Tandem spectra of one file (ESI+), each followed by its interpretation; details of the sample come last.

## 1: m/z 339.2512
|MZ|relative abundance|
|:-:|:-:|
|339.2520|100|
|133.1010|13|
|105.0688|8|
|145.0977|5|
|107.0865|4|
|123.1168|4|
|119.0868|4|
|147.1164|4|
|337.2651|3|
Likely formula C18H36O4 ([M+Na]+, ion C18H36NaO4+). This ion alone may not settle the call. Confidence 0.91. Elutes at 6.4 min.
Peak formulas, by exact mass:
  m/z 107.0865 C8H11+
  m/z 119.0868 C9H11+
  m/z 123.1168 C9H15+
  m/z 133.1010 C10H13+
  m/z 339.2520 precursor

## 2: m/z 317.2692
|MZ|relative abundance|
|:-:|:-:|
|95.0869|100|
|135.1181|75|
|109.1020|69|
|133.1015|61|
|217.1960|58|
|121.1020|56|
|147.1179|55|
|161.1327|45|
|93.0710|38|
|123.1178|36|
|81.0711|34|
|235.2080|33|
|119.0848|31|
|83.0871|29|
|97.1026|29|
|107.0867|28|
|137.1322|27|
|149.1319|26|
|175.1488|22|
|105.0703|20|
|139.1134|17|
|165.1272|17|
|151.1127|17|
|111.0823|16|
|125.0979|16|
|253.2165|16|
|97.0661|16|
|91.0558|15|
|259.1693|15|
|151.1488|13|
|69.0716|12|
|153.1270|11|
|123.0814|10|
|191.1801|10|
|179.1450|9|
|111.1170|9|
Likely formula C18H36O4 ([M+H]+, ion C18H37O4+). Confidence 0.94. Elutes at 6.4 min.
Peak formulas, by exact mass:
  m/z 81.0711 C6H9+
  m/z 91.0558 C7H7+
  m/z 93.0710 C7H9+
  m/z 95.0869 C7H11+
  m/z 97.0661 C6H9O+
  m/z 97.1026 C7H13+
  m/z 105.0703 C8H9+
  m/z 107.0867 C8H11+
  m/z 109.1020 C8H13+
  m/z 111.1170 C8H15+
  m/z 121.1020 C9H13+ (C9H24O4 lost)
  m/z 123.0814 C8H11O+ (C10H26O3 lost)
  m/z 123.1178 C9H15+ (C9H22O4 lost)
  m/z 133.1015 C10H13+ (C8H24O4 lost)
  m/z 135.1181 C10H15+ (C8H22O4 lost)
  m/z 139.1134 C9H15O+ (C9H22O3 lost)
  m/z 147.1179 C11H15+ (C7H22O4 lost)
  m/z 151.1127 C10H15O+ (C8H22O3 lost)
  m/z 151.1488 C11H19+ (C7H18O4 lost)
  m/z 161.1327 C12H17+ (C6H20O4 lost)
  m/z 217.1960 C16H25+ (C2H12O4 lost)
  m/z 235.2080 C16H27O+ (C2H10O3 lost)
  m/z 253.2165 C16H29O2+ (C2H8O2 lost)
Chance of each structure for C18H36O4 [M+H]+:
  9,18-dihydroxyoctadecanoic acid, O=C(O)CCCCCCCC(O)CCCCCCCCCO (0.09)
  11,18-dihydroxyoctadecanoic acid, O=C(O)CCCCCCCCCC(O)CCCCCCCO (0.07)
  10,18-dihydroxyoctadecanoic acid, O=C(O)CCCCCCCCC(O)CCCCCCCCO (0.06)
  other (0.78)

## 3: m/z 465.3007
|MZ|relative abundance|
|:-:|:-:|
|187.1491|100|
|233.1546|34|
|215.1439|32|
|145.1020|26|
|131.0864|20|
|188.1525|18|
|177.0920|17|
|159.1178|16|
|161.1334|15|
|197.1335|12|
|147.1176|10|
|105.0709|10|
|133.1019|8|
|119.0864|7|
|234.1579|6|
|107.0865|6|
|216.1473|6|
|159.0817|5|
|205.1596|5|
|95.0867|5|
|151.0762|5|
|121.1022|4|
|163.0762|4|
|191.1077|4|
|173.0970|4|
The ion is C30H41O4+. Confidence 0.99. Elutes at 6.5 min.
Peak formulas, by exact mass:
  m/z 95.0867 C7H11+
  m/z 105.0709 C8H9+
  m/z 107.0865 C8H11+
  m/z 119.0864 C9H11+
  m/z 121.1022 C9H13+
  m/z 131.0864 C10H11+
  m/z 133.1019 C10H13+
  m/z 145.1020 C11H13+
  m/z 147.1176 C11H15+
  m/z 151.0762 C9H11O2+
  m/z 159.0817 C11H11O+
  m/z 159.1178 C12H15+
  m/z 161.1334 C12H17+
  m/z 163.0762 C10H11O2+
  m/z 173.0970 C12H13O+
  m/z 177.0920 C11H13O2+
  m/z 187.1491 C14H19+
  m/z 191.1077 C12H15O2+
  m/z 197.1335 C15H17+
  m/z 205.1596 C14H21O+
  m/z 215.1439 C15H19O+
  m/z 233.1546 C15H21O2+

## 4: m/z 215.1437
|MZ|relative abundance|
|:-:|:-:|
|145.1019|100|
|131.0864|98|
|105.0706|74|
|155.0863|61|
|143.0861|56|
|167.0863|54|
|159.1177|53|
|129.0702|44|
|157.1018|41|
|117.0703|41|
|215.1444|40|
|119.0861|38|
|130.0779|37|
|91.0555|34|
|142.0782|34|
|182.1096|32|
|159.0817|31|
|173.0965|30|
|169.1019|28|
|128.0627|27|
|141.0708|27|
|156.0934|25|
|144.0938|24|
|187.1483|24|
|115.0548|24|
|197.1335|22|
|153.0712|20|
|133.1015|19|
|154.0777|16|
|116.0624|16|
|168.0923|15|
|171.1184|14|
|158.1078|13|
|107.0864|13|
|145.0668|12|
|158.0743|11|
The ion is C15H19O+. Confidence 1.00. May be an in-source fragment of scan 3. Elutes at 6.5 min.
Peak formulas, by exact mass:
  m/z 91.0555 C7H7+ (C8H12O lost)
  m/z 105.0706 C8H9+ (C7H10O lost)
  m/z 107.0864 C8H11+ (C7H8O lost)
  m/z 115.0548 C9H7+ (C6H12O lost)
  m/z 116.0624 C9H8+•
  m/z 117.0703 C9H9+ (C6H10O lost)
  m/z 119.0861 C9H11+ (C6H8O lost)
  m/z 128.0627 C10H8+•
  m/z 129.0702 C10H9+ (C5H10O lost)
  m/z 130.0779 C10H10+•
  m/z 131.0864 C10H11+ (C5H8O lost)
  m/z 133.1015 C10H13+ (C5H6O lost)
  m/z 141.0708 C11H9+ (C4H10O lost)
  m/z 142.0782 C11H10+•
  m/z 143.0861 C11H11+ (C4H8O lost)
  m/z 144.0938 C11H12+•
  m/z 145.1019 C11H13+ (C4H6O lost)
  m/z 153.0712 C12H9+ (C3H10O lost)
  m/z 154.0777 C12H10+•
  m/z 155.0863 C12H11+ (C3H8O lost)
  m/z 156.0934 C12H12+•
  m/z 157.1018 C12H13+ (C3H6O lost)
  m/z 158.0743 C11H10O+•
  m/z 159.0817 C11H11O+ (C4H8 lost)
  m/z 159.1177 C12H15+ (C3H4O lost)
  m/z 167.0863 C13H11+ (C2H8O lost)
  m/z 169.1019 C13H13+ (C2H6O lost)
  m/z 171.1184 C13H15+ (C2H4O lost)
  m/z 173.0965 C12H13O+ (C3H6 lost)
  m/z 182.1096 C14H14+•
  m/z 187.1483 C14H19+ (CO lost)
  m/z 197.1335 C15H17+ (H2O lost)
  m/z 215.1444 precursor

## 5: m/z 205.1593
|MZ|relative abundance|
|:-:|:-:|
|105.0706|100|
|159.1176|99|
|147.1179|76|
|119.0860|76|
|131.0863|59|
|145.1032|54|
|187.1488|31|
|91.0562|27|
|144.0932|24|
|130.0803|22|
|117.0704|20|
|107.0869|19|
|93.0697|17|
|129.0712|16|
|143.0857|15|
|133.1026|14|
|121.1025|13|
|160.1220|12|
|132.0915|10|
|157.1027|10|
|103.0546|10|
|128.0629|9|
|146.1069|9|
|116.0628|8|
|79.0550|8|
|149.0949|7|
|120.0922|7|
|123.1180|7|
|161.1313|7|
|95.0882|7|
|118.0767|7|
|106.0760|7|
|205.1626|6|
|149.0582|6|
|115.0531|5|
The ion is C14H21O+. Confidence 1.00. Elutes at 6.5 min.
Peak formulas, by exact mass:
  m/z 79.0550 C6H7+ (C8H14O lost)
  m/z 93.0697 C7H9+ (C7H12O lost)
  m/z 103.0546 C8H7+ (C6H14O lost)
  m/z 105.0706 C8H9+ (C6H12O lost)
  m/z 107.0869 C8H11+ (C6H10O lost)
  m/z 117.0704 C9H9+ (C5H12O lost)
  m/z 119.0860 C9H11+ (C5H10O lost)
  m/z 121.1025 C9H13+ (C5H8O lost)
  m/z 123.1180 C9H15+ (C5H6O lost)
  m/z 131.0863 C10H11+ (C4H10O lost)
  m/z 133.1026 C10H13+ (C4H8O lost)
  m/z 143.0857 C11H11+ (C3H10O lost)
  m/z 147.1179 C11H15+ (C3H6O lost)
  m/z 157.1027 C12H13+ (C2H8O lost)
  m/z 159.1176 C12H15+ (C2H6O lost)
  m/z 187.1488 C14H19+ (H2O lost)

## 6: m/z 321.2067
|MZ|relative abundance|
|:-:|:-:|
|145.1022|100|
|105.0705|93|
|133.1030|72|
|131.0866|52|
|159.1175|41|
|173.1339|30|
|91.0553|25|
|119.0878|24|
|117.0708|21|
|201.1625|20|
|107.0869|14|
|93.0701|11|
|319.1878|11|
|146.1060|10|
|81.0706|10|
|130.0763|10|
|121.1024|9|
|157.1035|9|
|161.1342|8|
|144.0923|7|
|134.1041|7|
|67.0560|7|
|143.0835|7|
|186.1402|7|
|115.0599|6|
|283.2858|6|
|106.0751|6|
The ion is C19H29O4+. Confidence 1.00. Elutes at 6.6 min.
Peak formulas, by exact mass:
  m/z 81.0706 C6H9+
  m/z 91.0553 C7H7+
  m/z 93.0701 C7H9+
  m/z 105.0705 C8H9+
  m/z 107.0869 C8H11+
  m/z 117.0708 C9H9+
  m/z 121.1024 C9H13+
  m/z 131.0866 C10H11+ (C9H18O4 lost)
  m/z 133.1030 C10H13+ (C9H16O4 lost)
  m/z 145.1022 C11H13+ (C8H16O4 lost)
  m/z 159.1175 C12H15+ (C7H14O4 lost)
  m/z 161.1342 C12H17+ (C7H12O4 lost)
  m/z 173.1339 C13H17+ (C6H12O4 lost)

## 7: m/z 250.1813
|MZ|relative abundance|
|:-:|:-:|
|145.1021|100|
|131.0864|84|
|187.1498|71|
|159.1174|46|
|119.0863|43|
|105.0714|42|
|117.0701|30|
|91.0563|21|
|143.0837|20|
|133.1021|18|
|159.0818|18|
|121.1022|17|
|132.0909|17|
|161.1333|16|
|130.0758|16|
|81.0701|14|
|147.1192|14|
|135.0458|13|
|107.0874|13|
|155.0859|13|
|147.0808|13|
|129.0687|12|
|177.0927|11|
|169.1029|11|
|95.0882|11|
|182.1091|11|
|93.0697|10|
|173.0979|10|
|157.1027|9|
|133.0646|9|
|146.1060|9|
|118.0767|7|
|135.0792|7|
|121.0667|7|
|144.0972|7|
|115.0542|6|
The ion is C15H24NO2+. Confidence 1.00. Elutes at 6.6 min.
Peak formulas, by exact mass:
  m/z 81.0701 C6H9+ (C9H15NO2 lost)
  m/z 93.0697 C7H9+ (C8H15NO2 lost)
  m/z 105.0714 C8H9+ (C7H15NO2 lost)
  m/z 115.0542 C9H7+ (C6H17NO2 lost)
  m/z 117.0701 C9H9+ (C6H15NO2 lost)
  m/z 119.0863 C9H11+ (C6H13NO2 lost)
  m/z 121.1022 C9H13+ (C6H11NO2 lost)
  m/z 131.0864 C10H11+ (C5H13NO2 lost)
  m/z 133.1021 C10H13+ (C5H11NO2 lost)
  m/z 135.0458 C8H7O2+ (C7H17N lost)
  m/z 145.1021 C11H13+ (C4H11NO2 lost)
  m/z 147.0808 C10H11O+ (C5H13NO lost)
  m/z 155.0859 C12H11+ (C3H13NO2 lost)
  m/z 157.1027 C12H13+ (C3H11NO2 lost)
  m/z 159.1174 C12H15+ (C3H9NO2 lost)
  m/z 161.1333 C12H17+ (C3H7NO2 lost)
  m/z 169.1029 C13H13+ (C2H11NO2 lost)
  m/z 173.0979 C12H13O+ (C3H11NO lost)
  m/z 177.0927 C11H13O2+ (C4H11N lost)
  m/z 187.1498 C14H19+ (CH5NO2 lost)

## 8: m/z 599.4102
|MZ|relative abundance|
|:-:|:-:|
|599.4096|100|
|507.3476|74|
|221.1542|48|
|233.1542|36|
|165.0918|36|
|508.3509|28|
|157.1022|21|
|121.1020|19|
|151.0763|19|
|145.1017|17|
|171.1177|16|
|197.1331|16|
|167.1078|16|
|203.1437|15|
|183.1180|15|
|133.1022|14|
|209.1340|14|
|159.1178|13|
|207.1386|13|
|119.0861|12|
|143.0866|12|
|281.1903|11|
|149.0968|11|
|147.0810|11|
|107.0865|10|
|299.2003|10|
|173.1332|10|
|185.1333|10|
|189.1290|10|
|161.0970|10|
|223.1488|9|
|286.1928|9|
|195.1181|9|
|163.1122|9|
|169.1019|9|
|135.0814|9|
The ion is C40H55O4+. Confidence 0.95. Elutes at 6.9 min.
Peak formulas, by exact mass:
  m/z 107.0865 C8H11+
  m/z 119.0861 C9H11+
  m/z 121.1020 C9H13+
  m/z 133.1022 C10H13+
  m/z 135.0814 C9H11O+
  m/z 143.0866 C11H11+
  m/z 145.1017 C11H13+
  m/z 147.0810 C10H11O+
  m/z 149.0968 C10H13O+
  m/z 151.0763 C9H11O2+
  m/z 157.1022 C12H13+
  m/z 159.1178 C12H15+
  m/z 161.0970 C11H13O+
  m/z 163.1122 C11H15O+
  m/z 165.0918 C10H13O2+
  m/z 167.1078 C10H15O2+
  m/z 169.1019 C13H13+
  m/z 171.1177 C13H15+
  m/z 173.1332 C13H17+
  m/z 183.1180 C14H15+
  m/z 185.1333 C14H17+
  m/z 189.1290 C13H17O+
  m/z 195.1181 C15H15+
  m/z 197.1331 C15H17+
  m/z 203.1437 C14H19O+
  m/z 207.1386 C13H19O2+
  m/z 209.1340 C16H17+
  m/z 221.1542 C14H21O2+
  m/z 223.1488 C17H19+
  m/z 233.1542 C15H21O2+
  m/z 281.1903 C20H25O+
  m/z 507.3476 C33H47O4+ (C7H8 lost)
  m/z 599.4096 precursor

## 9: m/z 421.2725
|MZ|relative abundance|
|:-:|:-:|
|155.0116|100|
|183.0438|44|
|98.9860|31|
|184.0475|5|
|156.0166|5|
The ion is C21H42O6P+. This ion alone may not settle the call. Confidence 0.96. Elutes at 7.8 min.
Peak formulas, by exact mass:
  m/z 155.0116 C3H8O5P+
  m/z 183.0438 C5H12O5P+

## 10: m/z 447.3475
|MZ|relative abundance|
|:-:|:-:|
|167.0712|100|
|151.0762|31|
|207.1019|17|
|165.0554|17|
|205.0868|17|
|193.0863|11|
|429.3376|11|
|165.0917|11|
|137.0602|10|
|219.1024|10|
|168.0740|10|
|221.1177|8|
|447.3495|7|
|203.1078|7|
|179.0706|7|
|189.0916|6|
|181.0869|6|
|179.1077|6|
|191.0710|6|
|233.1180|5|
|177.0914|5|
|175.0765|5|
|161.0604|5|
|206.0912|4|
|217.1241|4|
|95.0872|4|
The ion is C28H47O4+. Confidence 0.91. Elutes at 9.0 min.
Peak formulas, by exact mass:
  m/z 137.0602 C8H9O2+
  m/z 151.0762 C9H11O2+
  m/z 161.0604 C10H9O2+
  m/z 165.0554 C9H9O3+
  m/z 165.0917 C10H13O2+
  m/z 167.0712 C9H11O3+
  m/z 175.0765 C11H11O2+
  m/z 177.0914 C11H13O2+
  m/z 179.0706 C10H11O3+
  m/z 179.1077 C11H15O2+
  m/z 181.0869 C10H13O3+
  m/z 189.0916 C12H13O2+
  m/z 191.0710 C11H11O3+
  m/z 193.0863 C11H13O3+
  m/z 203.1078 C13H15O2+
  m/z 205.0868 C12H13O3+
  m/z 207.1019 C12H15O3+
  m/z 217.1241 C14H17O2+
  m/z 219.1024 C13H15O3+
  m/z 221.1177 C13H17O3+
  m/z 233.1180 C14H17O3+
  m/z 429.3376 C28H45O3+ (H2O lost)
  m/z 447.3495 precursor

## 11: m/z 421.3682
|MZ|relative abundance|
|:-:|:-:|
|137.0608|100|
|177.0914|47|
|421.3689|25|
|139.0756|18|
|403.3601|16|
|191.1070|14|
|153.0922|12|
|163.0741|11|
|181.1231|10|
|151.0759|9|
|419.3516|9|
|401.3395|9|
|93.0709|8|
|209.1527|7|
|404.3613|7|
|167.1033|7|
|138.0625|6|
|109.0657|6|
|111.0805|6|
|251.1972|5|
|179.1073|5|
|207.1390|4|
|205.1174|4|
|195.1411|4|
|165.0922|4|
Tentative composition C27H49O3+. Confidence 0.86. Elutes at 9.0 min.
Peak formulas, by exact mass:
  m/z 93.0709 C7H9+
  m/z 109.0657 C7H9O+
  m/z 111.0805 C7H11O+
  m/z 137.0608 C8H9O2+
  m/z 139.0756 C8H11O2+
  m/z 151.0759 C9H11O2+
  m/z 153.0922 C9H13O2+
  m/z 165.0922 C10H13O2+
  m/z 177.0914 C11H13O2+
  m/z 179.1073 C11H15O2+
  m/z 181.1231 C11H17O2+
  m/z 191.1070 C12H15O2+
  m/z 207.1390 C13H19O2+
  m/z 403.3601 C27H47O2+ (H2O lost)
  m/z 421.3689 precursor

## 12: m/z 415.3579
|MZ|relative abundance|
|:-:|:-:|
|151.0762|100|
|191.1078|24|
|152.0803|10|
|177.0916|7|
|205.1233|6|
Tentative composition C28H47O2+. Confidence 0.87. Elutes at 9.1 min.
Peak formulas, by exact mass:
  m/z 151.0762 C9H11O2+
  m/z 177.0916 C11H13O2+
  m/z 191.1078 C12H15O2+
  m/z 205.1233 C13H17O2+

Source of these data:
Source given for the study: food metagenome
Instrument: maXis
Method: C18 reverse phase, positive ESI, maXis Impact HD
Extract: ethanol-water
Material: food
Study: GFOP - Food - Plate1-26;28
